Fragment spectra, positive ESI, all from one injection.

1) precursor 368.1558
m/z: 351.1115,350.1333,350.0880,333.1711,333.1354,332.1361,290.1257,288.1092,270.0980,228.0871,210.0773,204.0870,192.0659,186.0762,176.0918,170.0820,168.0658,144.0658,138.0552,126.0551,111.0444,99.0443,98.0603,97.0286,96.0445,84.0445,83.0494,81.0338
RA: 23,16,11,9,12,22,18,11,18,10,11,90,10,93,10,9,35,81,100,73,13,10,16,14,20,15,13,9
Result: Ion C14H26NO10+, likely [M+H]+ of C14H25NO10; structure open. Observed at 0.9 min.
Peak assignments: 270.0980 = C12H16NO6+; 204.0870 = C8H14NO5+; 192.0659 = C10H10NO3+; 186.0762 = C8H12NO4+; 176.0918 = C7H14NO4+; 170.0820 = C8H12NO3+; 168.0658 = C8H10NO3+; 144.0658 = C6H10NO3+; 138.0552 = C7H8NO2+; 126.0551 = C6H8NO2+; 111.0444 = C6H7O2+; 99.0443 = C5H7O2+; 98.0603 = C5H8NO+; 97.0286 = C5H5O2+; 96.0445 = C5H6NO+; 84.0445 = C4H6NO+; 83.0494 = C5H7O+; 81.0338 = C5H5O+

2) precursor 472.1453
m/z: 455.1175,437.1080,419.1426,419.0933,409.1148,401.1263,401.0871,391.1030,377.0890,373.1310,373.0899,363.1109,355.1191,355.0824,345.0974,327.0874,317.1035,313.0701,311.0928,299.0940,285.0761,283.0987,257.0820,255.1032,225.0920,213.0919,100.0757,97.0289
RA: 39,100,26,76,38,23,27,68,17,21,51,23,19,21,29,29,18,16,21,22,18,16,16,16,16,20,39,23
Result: Composition C20H26NO12+; not identified further. Observed at 1.8 min.
Peak assignments: 455.1175 = C20H23O12+; 437.1080 = C20H21O11+; 419.1426 = C17H25NO11+•; 409.1148 = C19H21O10+; 401.0871 = C20H17O9+; 391.1030 = C19H19O9+; 355.0824 = C19H15O7+; 345.0974 = C18H17O7+; 327.0874 = C18H15O6+; 313.0701 = C17H13O6+; 311.0928 = C18H15O5+; 257.0820 = C15H13O4+; 225.0920 = C15H13O2+; 213.0919 = C14H13O2+; 97.0289 = C5H5O2+

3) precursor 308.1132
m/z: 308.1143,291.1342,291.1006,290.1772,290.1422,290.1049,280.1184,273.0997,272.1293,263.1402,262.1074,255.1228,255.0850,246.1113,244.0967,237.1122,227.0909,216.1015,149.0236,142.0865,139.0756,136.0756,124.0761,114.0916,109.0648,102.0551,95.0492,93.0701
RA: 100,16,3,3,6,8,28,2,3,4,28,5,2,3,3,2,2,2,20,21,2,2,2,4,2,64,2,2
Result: Composition C15H18NO6+; not identified further. Observed at 2.7 min.
Peak assignments: 308.1143 = C15H18NO6+ (precursor); 280.1184 = C14H18NO5+; 262.1074 = C14H16NO4+; 244.0967 = C14H14NO3+; 149.0236 = C8H5O3+; 142.0865 = C7H12NO2+; 114.0916 = C6H12NO+; 102.0551 = C4H8NO2+

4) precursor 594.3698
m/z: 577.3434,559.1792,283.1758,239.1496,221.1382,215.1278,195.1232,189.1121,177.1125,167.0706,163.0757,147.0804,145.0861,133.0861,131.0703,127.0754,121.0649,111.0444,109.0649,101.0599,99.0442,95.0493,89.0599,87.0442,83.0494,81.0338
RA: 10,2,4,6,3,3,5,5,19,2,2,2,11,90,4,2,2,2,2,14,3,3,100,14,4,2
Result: Ion C25H56NO14+, likely [M+NH4]+ of C25H52O14; structure open. Observed at 4.3 min.
Peak assignments: 577.3434 = C25H53O14+; 239.1496 = C10H23O6+; 195.1232 = C8H19O5+; 189.1121 = C9H17O4+; 177.1125 = C8H17O4+; 145.0861 = C7H13O3+; 133.0861 = C6H13O3+; 131.0703 = C6H11O3+; 101.0599 = C5H9O2+; 89.0599 = C4H9O2+; 87.0442 = C4H7O2+
Chance of each structure for C25H52O14 [M+NH4]+: OCCOCCOCCOCCOCCOCCOCC(O)COCCOCCOCCOCCOCCO (in silico) 0.07; OCCOCCOCCOCCOCCOCCOCCOCCOCCOCCOCCOCC(O)CO (in silico) 0.05; COC(O)COCCOCCOCCOCCOCCOCCOCCOCCOCCOCCOCCO 0.04; OCCOCCOCCOCCOCCOCCOCCOCC(O)COCCOCCOCCOCCO (in silico) 0.03; not listed 0.81

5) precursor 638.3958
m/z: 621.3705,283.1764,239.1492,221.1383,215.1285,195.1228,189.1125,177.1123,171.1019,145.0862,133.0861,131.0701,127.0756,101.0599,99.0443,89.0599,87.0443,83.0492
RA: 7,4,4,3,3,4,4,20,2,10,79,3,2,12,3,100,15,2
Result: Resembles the [M+NH4]+ spectrum of HO-PEG13-OH (OCCOCCOCCOCCOCCOCCOCCOCCOCCOCCOCCOCCOCCO, m/z 608.3852); the precursor differs by +CH2O. So [M+NH4]+ of C27H56O15. Treat the relationship as a lead only. Observed at 4.4 min.
Peak assignments: 221.1383 = C10H21O5+; 177.1123 = C8H17O4+; 133.0861 = C6H13O3+; 89.0599 = C4H9O2+; 87.0443 = C4H7O2+

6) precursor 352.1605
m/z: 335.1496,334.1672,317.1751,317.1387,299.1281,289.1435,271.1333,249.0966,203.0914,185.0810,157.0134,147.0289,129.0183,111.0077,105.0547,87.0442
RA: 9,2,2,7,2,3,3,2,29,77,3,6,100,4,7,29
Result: Ion C14H26NO9+, likely [M+NH4]+ of C14H22O9; structure open. Class: Carboxylic acids and derivatives. Observed at 5.7 min.
Peak assignments: 203.0914 = C9H15O5+; 185.0810 = C9H13O4+; 147.0289 = C5H7O5+; 129.0183 = C5H5O4+; 105.0547 = C4H9O3+; 87.0442 = C4H7O2+

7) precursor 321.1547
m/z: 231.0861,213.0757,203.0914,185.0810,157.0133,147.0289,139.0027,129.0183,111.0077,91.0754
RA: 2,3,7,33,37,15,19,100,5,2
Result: Ion C14H25O8+, likely [M+H]+ of C14H24O8; structure open. Observed at 5.9 min.
Peak assignments: 203.0914 = C9H15O5+; 185.0810 = C9H13O4+; 157.0133 = C6H5O5+; 147.0289 = C5H7O5+; 129.0183 = C5H5O4+; 111.0077 = C5H3O3+

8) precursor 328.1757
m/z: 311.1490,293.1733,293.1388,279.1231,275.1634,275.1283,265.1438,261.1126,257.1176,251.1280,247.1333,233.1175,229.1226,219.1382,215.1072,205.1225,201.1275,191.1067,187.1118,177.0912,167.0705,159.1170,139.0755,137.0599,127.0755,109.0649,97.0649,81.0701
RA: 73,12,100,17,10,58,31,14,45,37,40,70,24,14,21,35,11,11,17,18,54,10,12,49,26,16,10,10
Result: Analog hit: a known compound | C=C1C(=O)OC2C1CCC(C)C1(CCC(=O)O1)C2(C)O | [M+NH4]+ | delta +30.0106 | +CH2O. Likely C16H22O6, observed as [M+NH4]+. The formula is firmer than the structure. Observed at 6.1 min.
Peak assignments: 311.1490 = C16H23O6+; 293.1388 = C16H21O5+; 275.1283 = C16H19O4+; 265.1438 = C15H21O4+; 257.1176 = C16H17O3+; 251.1280 = C14H19O4+; 247.1333 = C15H19O3+; 233.1175 = C14H17O3+; 229.1226 = C15H17O2+; 219.1382 = C14H19O2+; 215.1072 = C14H15O2+; 205.1225 = C13H17O2+; 201.1275 = C14H17O+; 191.1067 = C12H15O2+; 187.1118 = C13H15O+; 177.0912 = C11H13O2+; 159.1170 = C12H15+; 137.0599 = C8H9O2+

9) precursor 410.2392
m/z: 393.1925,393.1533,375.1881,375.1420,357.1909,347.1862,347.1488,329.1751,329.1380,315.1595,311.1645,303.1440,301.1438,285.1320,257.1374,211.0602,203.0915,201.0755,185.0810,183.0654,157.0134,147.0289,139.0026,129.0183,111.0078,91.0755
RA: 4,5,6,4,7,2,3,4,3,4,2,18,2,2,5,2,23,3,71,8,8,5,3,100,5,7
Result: Ion C18H36NO9+, likely [M+NH4]+ of C18H32O9; structure open. Observed at 6.6 min.
Peak assignments: 357.1909 = C18H29O7+; 203.0915 = C9H15O5+; 185.0810 = C9H13O4+; 183.0654 = C9H11O4+; 157.0134 = C6H5O5+; 147.0289 = C5H7O5+; 129.0183 = C5H5O4+; 111.0078 = C5H3O3+; 91.0755 = C4H11O2+

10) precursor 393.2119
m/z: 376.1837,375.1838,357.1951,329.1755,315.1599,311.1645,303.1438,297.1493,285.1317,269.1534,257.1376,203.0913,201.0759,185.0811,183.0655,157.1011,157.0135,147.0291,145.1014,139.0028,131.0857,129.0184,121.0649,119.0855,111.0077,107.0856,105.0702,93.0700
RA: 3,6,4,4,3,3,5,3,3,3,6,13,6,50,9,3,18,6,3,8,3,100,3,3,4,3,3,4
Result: Ion C18H33O9+, likely [M+H]+ of C18H32O9; structure open. Observed at 6.7 min.
Peak assignments: 303.1438 = C14H23O7+; 203.0913 = C9H15O5+; 201.0759 = C9H13O5+; 185.0811 = C9H13O4+; 183.0655 = C9H11O4+; 157.0135 = C6H5O5+; 147.0291 = C5H7O5+; 129.0184 = C5H5O4+; 111.0077 = C5H3O3+

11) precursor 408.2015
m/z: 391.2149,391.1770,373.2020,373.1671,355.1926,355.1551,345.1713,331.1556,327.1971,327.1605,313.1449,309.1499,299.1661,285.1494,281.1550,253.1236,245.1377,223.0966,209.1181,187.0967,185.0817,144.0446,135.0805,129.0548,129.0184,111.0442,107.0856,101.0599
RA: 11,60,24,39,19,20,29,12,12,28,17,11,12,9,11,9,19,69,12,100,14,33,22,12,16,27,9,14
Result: Composition C21H30NO7+; not identified further. Observed at 6.9 min.
Peak assignments: 391.1770 = C21H27O7+; 355.1551 = C21H23O5+; 345.1713 = C20H25O5+; 327.1605 = C20H23O4+; 313.1449 = C19H21O4+; 309.1499 = C20H21O3+; 285.1494 = C18H21O3+; 245.1377 = C12H21O5+; 223.0966 = C12H15O4+; 209.1181 = C12H17O3+; 187.0967 = C9H15O4+; 185.0817 = C9H13O4+; 135.0805 = C9H11O+; 129.0548 = C6H9O3+; 129.0184 = C5H5O4+; 111.0442 = C6H7O2+; 107.0856 = C8H11+; 101.0599 = C5H9O2+

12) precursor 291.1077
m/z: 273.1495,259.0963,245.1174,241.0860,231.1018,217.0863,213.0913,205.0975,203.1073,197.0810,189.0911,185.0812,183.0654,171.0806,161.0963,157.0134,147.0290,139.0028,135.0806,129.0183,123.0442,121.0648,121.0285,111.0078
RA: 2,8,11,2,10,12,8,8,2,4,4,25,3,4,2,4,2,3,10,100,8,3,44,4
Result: Ion C12H19O8+, likely [M+H]+ of C12H18O8; structure open. Class: Carboxylic acids and derivatives. Observed at 7.0 min.
Peak assignments: 185.0812 = C9H13O4+; 135.0806 = C9H11O+; 129.0183 = C5H5O4+; 123.0442 = C7H7O2+; 121.0285 = C7H5O2+

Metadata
Source given for the study: environmental samples
Mass spectrometer: Q Exactive
Study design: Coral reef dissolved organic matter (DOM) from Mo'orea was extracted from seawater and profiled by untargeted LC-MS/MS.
Setting: coral reef, Mo'orea
Method: Q Exactive LC-MS/MS, PPL extract
Material: seawater DOM (PPL extract)
Title: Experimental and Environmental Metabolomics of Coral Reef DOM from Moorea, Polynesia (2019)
